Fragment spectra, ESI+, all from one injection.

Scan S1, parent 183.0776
{"mz_array": [98.9839, 113.9634, 127.0151, 131.9739, 155.0464, 159.9688], "intensity_array": [999, 101, 439, 50, 154, 43], "ann": ["H4O4P+", "", "C2H8O4P+", "", "C4H12O4P+", ""]}
Assignment: C6H15O4P, seen as [M+H]+; assigned to Triethyl phosphate, CCOP(=O)(OCC)OCC. Confidence 0.97. Retention time: 156 s.
Candidates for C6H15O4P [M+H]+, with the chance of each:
  Triethyl phosphate, CCOP(=O)(OCC)OCC, p=0.97
  something else, p=0.03

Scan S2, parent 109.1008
{"mz_array": [77.0010, 79.0542, 81.0333, 81.0698, 86.0063, 91.0542, 94.0409, 107.0851, 109.1009], "intensity_array": [14, 64, 11, 259, 199, 14, 16, 25, 999], "ann": ["", "C6H7+", "", "C6H9+", "", "", "", "", "precursor"]}
Assignment: Composition C8H13+; not identified further. Confidence 1.00. Retention time: 141 s.
Candidates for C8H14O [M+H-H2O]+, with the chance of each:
  bicyclo[4.2.0]octan-1-ol, OC12CCCCC1CC2, p=0.06
  1-prop-1-enylcyclopentan-1-ol, CC=CC1(O)CCCC1, p=0.03
  something else, p=0.91

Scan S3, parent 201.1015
{"mz_array": [81.0699, 85.0647, 86.0963, 91.0541, 95.0602, 95.0851, 109.1009, 114.0548, 123.0550, 123.1164, 131.9740, 141.0655, 155.1259, 165.1276, 172.1077, 183.1204, 184.0750, 201.1018], "intensity_array": [16, 18, 24, 19, 65, 26, 33, 15, 367, 22, 15, 77, 17, 20, 19, 21, 15, 999], "ann": ["C6H9+", "C5H9O+", "", "C7H7+", "C5H7N2+", "", "", "", "C6H7N2O+", "", "", "", "", "", "", "", "C12H10NO+", "precursor"]}
Assignment: C12H13N2O+; most likely C12H12N2O as [M+H]+. No structure assigned. Confidence 0.98. Retention time: 155 s.
Candidates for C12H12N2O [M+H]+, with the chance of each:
  3-benzyl-5-methyl-1H-pyrazin-2-one, Cc1c[nH]c(=O)c(Cc2ccccc2)n1, p=0.14
  5-benzyl-3-methyl-1H-pyridazin-6-one, Cc1cc(Cc2ccccc2)c(=O)[nH]n1, p=0.06
  something else, p=0.80

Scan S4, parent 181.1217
{"mz_array": [81.0699, 83.0491, 93.0698, 95.0489, 95.0852, 105.0695, 107.0852, 111.0916, 111.9679, 119.0854, 121.0648, 121.1008, 122.0958, 123.0802, 125.0707, 129.9790, 135.0801, 135.1164, 136.1120, 139.0864, 139.1229, 140.1069, 145.1006, 153.1389, 154.1221, 157.9735, 163.1113, 164.1069], "intensity_array": [157, 293, 243, 85, 131, 135, 207, 91, 273, 87, 101, 999, 145, 488, 291, 86, 123, 224, 86, 94, 128, 102, 224, 85, 142, 87, 524, 223], "ann": ["C6H9+", "C5H7O+", "C7H9+", "C6H7O+", "C7H11+", "C8H9+", "C8H11+", "", "", "C9H11+", "C8H9O+", "C9H13+", "", "C8H11O+", "", "", "C9H11O+", "C10H15+", "", "", "", "", "C11H13+", "", "", "", "C11H15O+", ""]}
Assignment: Composition C11H17O2+; not identified further. Confidence 1.00. Retention time: 144 s.

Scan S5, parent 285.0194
{"mz_array": [92.0492, 108.0441, 156.0109, 285.0196], "intensity_array": [41, 361, 999, 173], "ann": ["C6H6N+ (piece *c1ccc(N)cc1)", "C6H6NO+", "C6H6NO2S+ (piece *S(=O)(=O)c1ccc(N)cc1)", "precursor"]}
Assignment: Neutral formula C10H9ClN4O2S ([M+H]+); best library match Sulfachloropyridazine, SMILES Nc1ccc(S(=O)(=O)Nc2ccc(Cl)nn2)cc1. Regioisomers cannot be ruled out by MS2. Retention time: 142 s.

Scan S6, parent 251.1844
{"mz_array": [99.0802, 115.0750, 117.0906, 175.1326, 251.1837], "intensity_array": [65, 64, 999, 115, 166], "ann": ["C6H11O+", "C6H11O2+", "C6H13O2+", "C9H19O3+", "precursor"]}
Assignment: C12H27O5+; most likely C12H26O5 as [M+H]+. No structure assigned. Class: Organooxygen compounds. Confidence 1.00. Retention time: 139 s.
Candidates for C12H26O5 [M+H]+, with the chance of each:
  CC(O)COCC(C)OC(C)COCC(C)O, p=0.29
  Tetrapropylene glycol, CC(O)COC(C)COC(C)COC(C)CO, p=0.18
  CC(O)COC(C)COCC(C)OCC(C)O, p=0.17
  1-[2-[2-(2-hydroxypropoxy)propoxy]propoxy]propan-2-ol, CC(O)COCC(C)OCC(C)OCC(C)O, p=0.09
  3-[3-[3-(3-hydroxypropoxy)propoxy]propoxy]propan-1-ol, OCCCOCCCOCCCOCCCO, p=0.09
  something else, p=0.18

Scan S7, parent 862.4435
{"mz_array": [84.0443, 101.0706, 115.0863, 120.0804, 129.0653, 146.0921, 169.1331, 197.1279, 198.1231, 199.1073, 217.1331, 226.1181, 227.1013, 240.0971, 241.0808, 245.1278, 257.1237, 258.1080, 275.1350, 326.1849, 344.1960, 355.1603, 372.1868, 392.1955, 463.2689, 491.2641, 519.2552, 862.4441], "intensity_array": [124, 144, 283, 776, 100, 104, 502, 630, 180, 87, 740, 912, 131, 98, 91, 669, 220, 177, 82, 145, 228, 359, 999, 248, 178, 190, 129, 504], "ann": ["C4H6NO+", "C4H9N2O+", "C5H11N2O+", "C8H10N+", "C5H9N2O2+", "C5H12N3O2+", "C9H17N2O+", "C10H17N2O2+", "C9H16N3O2+", "C9H15N2O3+", "C13H17N2O+", "C10H16N3O3+", "C10H15N2O4+", "C10H14N3O4+", "C10H13N2O5+", "C14H17N2O2+", "C10H17N4O4+", "", "", "C19H24N3O2+", "C19H26N3O3+", "", "", "C23H26N3O3+", "", "", "", "precursor"]}
Assignment: C43H60N9O10+; most likely C43H59N9O10 as [M+H]+. No structure assigned. Confidence 0.94. Retention time: 152 s.
Candidates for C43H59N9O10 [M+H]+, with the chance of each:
  CC(C)C(N)C(=O)N1CCCC1C(=O)NC(Cc1ccccc1)C(=O)NC(Cc1ccccc1)C(=O)N1CCCC1C(=O)NC(CCC(N)=O)C(=O)NC(CCC(N)=O)C(=O)O (in silico), p=0.21
  something else, p=0.79

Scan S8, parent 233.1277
{"mz_array": [113.0707, 120.0806, 172.1120, 215.1176, 233.1279], "intensity_array": [190, 26, 14, 347, 999], "ann": ["C5H9N2O+", "C8H10N+", "C12H14N+", "C13H15N2O+", "precursor"]}
Assignment: C13H17N2O2+; most likely C13H16N2O2 as [M+H]+. No structure assigned. Confidence 0.73. Retention time: 154 s.

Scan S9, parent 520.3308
{"mz_array": [86.0600, 86.0963, 87.0439, 89.0595, 120.0805, 133.0855, 136.0753, 177.1118, 193.0962, 503.3056], "intensity_array": [59, 103, 97, 999, 92, 755, 112, 196, 43, 122], "ann": ["", "", "C4H7O2+", "C4H9O2+", "", "C6H13O3+", "", "C8H17O4+", "", "C22H47O12+"]}
Assignment: Composition C22H50NO12+; not identified further. Confidence 0.98. Retention time: 133 s.

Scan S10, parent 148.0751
{"mz_array": [103.0539, 105.0696, 131.0488, 148.0752], "intensity_array": [142, 59, 999, 427], "ann": ["C8H7+", "C8H9+", "C9H7O+", "precursor"]}
Assignment: Composition C9H10NO+; not identified further. Class: Cinnamic acids and derivatives. Confidence 1.00. Retention time: 141 s.

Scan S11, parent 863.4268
{"mz_array": [84.0443, 86.0600, 86.0962, 115.0865, 120.0805, 136.0754, 143.0813, 169.1334, 171.0762, 197.1277, 198.1232, 199.1073, 217.1333, 226.1180, 227.1014, 241.0814, 245.1278, 258.1078, 259.0917, 326.1859, 344.1959, 356.1431, 373.1707, 392.1958, 463.2696, 491.2666, 520.2355, 863.4284], "intensity_array": [128, 153, 230, 217, 999, 187, 141, 719, 142, 939, 136, 351, 974, 471, 486, 173, 873, 295, 180, 182, 349, 183, 916, 298, 269, 245, 180, 587], "ann": ["C4H6NO+", "C4H8NO+", "C5H12N+", "C5H11N2O+", "C8H10N+", "C8H10NO+", "C6H11N2O2+", "C9H17N2O+", "C7H11N2O3+", "C10H17N2O2+", "C9H16N3O2+", "C9H15N2O3+", "C13H17N2O+", "C10H16N3O3+", "C10H15N2O4+", "C10H13N2O5+", "C14H17N2O2+", "C10H16N3O5+", "C10H15N2O6+", "C19H24N3O2+", "C19H26N3O3+", "", "", "C23H26N3O3+", "", "", "", "precursor"]}
Assignment: C43H59N8O11+; most likely C43H58N8O11 as [M+H]+. No structure assigned. Class: Peptidomimetics. Confidence 0.97. Retention time: 156 s.

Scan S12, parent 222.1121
{"mz_array": [120.0805, 130.0283, 148.0388, 149.0230, 163.0386, 163.1112, 190.0857, 204.1014, 222.1081], "intensity_array": [56, 48, 257, 112, 999, 141, 609, 180, 60], "ann": ["C8H10N+", "", "C8H6NO2+", "C8H5O3+", "C9H7O3+", "C11H15O+", "C11H12NO2+", "C12H14NO2+", ""]}
Assignment: C12H16NO3+; most likely C12H15NO3 as [M+H]+. No structure assigned. Confidence 0.99. Retention time: 151 s.
Candidates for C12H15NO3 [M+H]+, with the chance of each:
  methyl 2-(propylcarbamoyl)benzoate, CCCNC(=O)c1ccccc1C(=O)OC, p=0.49
  something else, p=0.51

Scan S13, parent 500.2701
{"mz_array": [84.0444, 86.0599, 86.0963, 99.0550, 117.0655, 120.0801, 127.0497, 129.1018, 132.1015, 145.0604, 155.1174, 173.1277, 185.1280, 197.1279, 201.1224, 212.1388, 219.1333, 225.1229, 240.1337, 256.1657, 258.1439, 276.1546, 323.1687, 341.1813, 351.1652, 369.1756, 436.2542, 482.2620], "intensity_array": [102, 99, 999, 129, 990, 80, 82, 107, 455, 448, 120, 112, 101, 600, 102, 86, 308, 517, 73, 84, 293, 139, 84, 239, 445, 423, 187, 141], "ann": ["C4H6NO+", "C4H8NO+", "C5H12N+", "C4H7N2O+", "C4H9N2O2+", "C8H10N+", "C5H7N2O2+", "C6H13N2O+", "C6H14NO2+", "C5H9N2O3+", "C8H15N2O+", "C8H17N2O2+", "C9H17N2O2+", "C10H17N2O2+", "C9H17N2O3+", "C10H18N3O2+", "C9H19N2O4+", "C11H17N2O3+", "C11H18N3O3+", "C12H22N3O3+", "C11H20N3O4+", "C11H22N3O5+", "C14H27O8+", "C15H25N4O5+", "C16H23N4O5+", "C16H25N4O6+", "C21H34N5O5+", ""]}
Assignment: C22H38N5O8+; most likely C22H37N5O8 as [M+H]+. No structure assigned. Confidence 0.99. Retention time: 154 s.

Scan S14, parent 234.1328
{"mz_array": [111.0438, 129.0544, 155.0699, 173.0804, 199.0961, 217.1068], "intensity_array": [181, 66, 285, 447, 70, 999], "ann": ["C6H7O2+", "C6H9O3+", "C8H11O3+", "C8H13O4+", "C10H15O4+", "C10H17O5+"]}
Assignment: Composition C10H20NO5+; not identified further. Confidence 1.00. Retention time: 135 s.

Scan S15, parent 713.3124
{"mz_array": [81.0698, 84.0806, 99.0437, 102.0910, 115.0385, 123.1164, 136.0752, 159.0647, 166.1585, 182.0805, 193.0964, 197.1278, 202.1066, 205.0966, 216.1225, 223.1071, 225.1227, 239.1018, 242.1375, 285.1800, 298.1999, 312.1541, 429.2117, 447.2224, 457.2062, 499.2998], "intensity_array": [76, 221, 48, 66, 71, 217, 999, 220, 61, 71, 46, 45, 55, 55, 845, 160, 48, 68, 46, 56, 244, 47, 58, 40, 45, 91], "ann": ["C6H9+", "C5H10N+", "C5H7O2+", "C5H12NO+", "C5H7O3+", "C9H15+", "C8H10NO+", "C7H11O4+", "C11H20N+", "C9H12NO3+", "C10H13N2O2+", "C10H17N2O2+", "C9H16NO4+", "C11H13N2O2+", "C10H18NO4+", "C11H15N2O3+", "C11H17N2O3+", "C11H15N2O4+", "C12H20NO4+", "C14H25N2O4+", "C16H28NO4+", "C14H22N3O5+", "", "", "", ""]}
Assignment: C34H45N6O11+; most likely C34H44N6O11 as [M+H]+. No structure assigned. Class: Polypeptides. Confidence 0.90. Retention time: 145 s.
Candidates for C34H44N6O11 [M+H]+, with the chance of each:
  CC(C)CC(NC(=O)C1CCC(=O)N1)C(=O)NC(CO)C(=O)NC(Cc1ccc(O)cc1)C(=O)NCC(=O)NC(Cc1ccc(O)cc1)C(=O)O (in silico), p=0.14
  CCC(C)C(NC(=O)C1CCC(=O)N1)C(=O)NC(CO)C(=O)NC(Cc1ccc(O)cc1)C(=O)NCC(=O)NC(Cc1ccc(O)cc1)C(=O)O (in silico), p=0.04
  something else, p=0.82

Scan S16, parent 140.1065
{"mz_array": [81.0698, 84.0443, 84.0806, 95.0853, 97.0520, 97.1010, 98.0598, 98.0962, 111.9680, 112.0752, 112.1118, 116.9656, 116.9722, 122.0961, 123.0801, 140.1066], "intensity_array": [38, 133, 14, 170, 11, 33, 75, 77, 18, 13, 12, 12, 10, 30, 81, 999], "ann": ["C6H9+", "C4H6NO+", "C5H10N+", "C7H11+", "", "C7H13+", "C5H8NO+", "C6H12N+", "", "C6H10NO+", "C7H14N+", "", "", "C8H12N+", "C8H11O+", "precursor"]}
Assignment: Composition C8H14NO+; not identified further. Confidence 0.98. Retention time: 149 s.

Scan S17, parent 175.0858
{"mz_array": [88.0214, 94.0649, 104.0491, 106.0649, 122.0597, 130.0318, 147.0548, 147.0910, 175.0861], "intensity_array": [17, 18, 37, 15, 212, 15, 31, 9, 999], "ann": ["", "C6H8N+", "C7H6N+", "C7H8N+", "C7H8NO+", "", "C8H7N2O+", "C9H11N2+", "precursor"]}
Assignment: Composition C10H11N2O+; not identified further. Confidence 0.99. Retention time: 136 s.
Candidates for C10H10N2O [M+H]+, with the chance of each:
  N-(2-cyanoethyl)-N-phenylformamide, N#CCCN(C=O)c1ccccc1, p=0.12
  something else, p=0.88

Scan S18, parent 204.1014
{"mz_array": [91.0539, 94.0650, 103.0543, 105.0331, 105.0696, 106.0364, 109.1010, 111.0437, 115.0748, 120.0805, 122.0961, 126.0546, 129.0694, 131.0489, 133.0643, 133.1008, 138.0544, 141.1040, 146.0597, 148.0392, 151.1113, 158.0960, 162.0908, 169.1220, 176.1053, 186.0905, 187.1321, 204.1013], "intensity_array": [171, 250, 52, 52, 367, 64, 221, 999, 336, 132, 64, 57, 68, 808, 71, 557, 52, 399, 149, 268, 501, 197, 187, 64, 215, 596, 52, 766], "ann": ["C7H7+", "C6H8N+", "C8H7+", "C7H5O+", "C8H9+", "", "", "C6H7O2+", "C6H11O2+", "C8H10N+", "C8H12N+", "C6H8NO2+", "C10H9+", "C9H7O+", "C9H9O+", "C10H13+", "C7H8NO2+", "", "C9H8NO+", "C8H6NO2+", "", "C11H12N+", "C10H12NO+", "", "", "C12H12NO+", "", "precursor"]}
Assignment: Composition C12H14NO2+; not identified further. Confidence 1.00. Retention time: 151 s.

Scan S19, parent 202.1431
{"mz_array": [107.0852, 109.0645, 121.1008, 139.1113, 149.0957, 167.1062, 185.1166], "intensity_array": [285, 77, 135, 47, 349, 999, 133], "ann": ["C8H11+", "C7H9O+", "C9H13+", "C9H15O+", "C10H13O+", "C10H15O2+", "C10H17O3+"]}
Assignment: C10H20NO3+; most likely C10H16O3 as [M+NH4]+. No structure assigned. Class: Lactones. Confidence 0.99. Retention time: 132 s.
Candidates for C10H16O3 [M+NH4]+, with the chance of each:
  CC(=O)CCCCC1CCC(=O)O1 (in silico), p=0.17
  CC(=O)CCC1CC(=O)OC1(C)C, p=0.03
  6,6-dimethyl-5-(2-oxopropyl)oxan-2-one, CC(=O)CC1CCC(=O)OC1(C)C, p=0.03
  something else, p=0.77

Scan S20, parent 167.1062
{"mz_array": [79.0542, 81.0698, 84.9595, 93.0696, 102.9699, 105.0696, 107.0852, 109.0645, 120.9804, 121.1008, 131.0851, 139.1113, 149.0957, 167.1060], "intensity_array": [100, 74, 530, 132, 134, 90, 999, 241, 79, 332, 65, 58, 546, 309], "ann": ["C6H7+", "C6H9+", "", "C7H9+", "", "C8H9+", "C8H11+", "C7H9O+", "", "C9H13+", "C10H11+", "C9H15O+", "C10H13O+", "precursor"]}
Assignment: Composition C10H15O2+; not identified further. Possibly formed in the source. Confidence 1.00. Retention time: 130 s.

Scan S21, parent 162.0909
{"mz_array": [103.0539, 105.0696, 131.0488, 162.0909], "intensity_array": [103, 52, 999, 737], "ann": ["C8H7+", "C8H9+", "C9H7O+", "precursor"]}
Assignment: Composition C10H12NO+; not identified further. Confidence 1.00. Retention time: 155 s.

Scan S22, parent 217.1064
{"mz_array": [83.0490, 89.0595, 101.0594, 111.0437, 127.0750, 129.0542, 155.0698, 173.0804, 199.0960, 217.1067], "intensity_array": [143, 92, 134, 548, 47, 218, 999, 914, 105, 750], "ann": ["C5H7O+", "C4H9O2+", "C5H9O2+", "C6H7O2+", "C7H11O2+", "C6H9O3+", "C8H11O3+", "C8H13O4+", "C10H15O4+", "precursor"]}
Assignment: Composition C10H17O5+; not identified further. Confidence 0.99. Retention time: 134 s.

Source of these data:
Organism or sample type: Homo sapiens
Acquired on: Q Exactive
Sample metadata: material: tooth powder; method: C18 reverse phase, ESI positive, Q Exactive; clinical group: no disease reported; extract: methanol-water (1:1)
Study: phase2 1000 teeth
Accession: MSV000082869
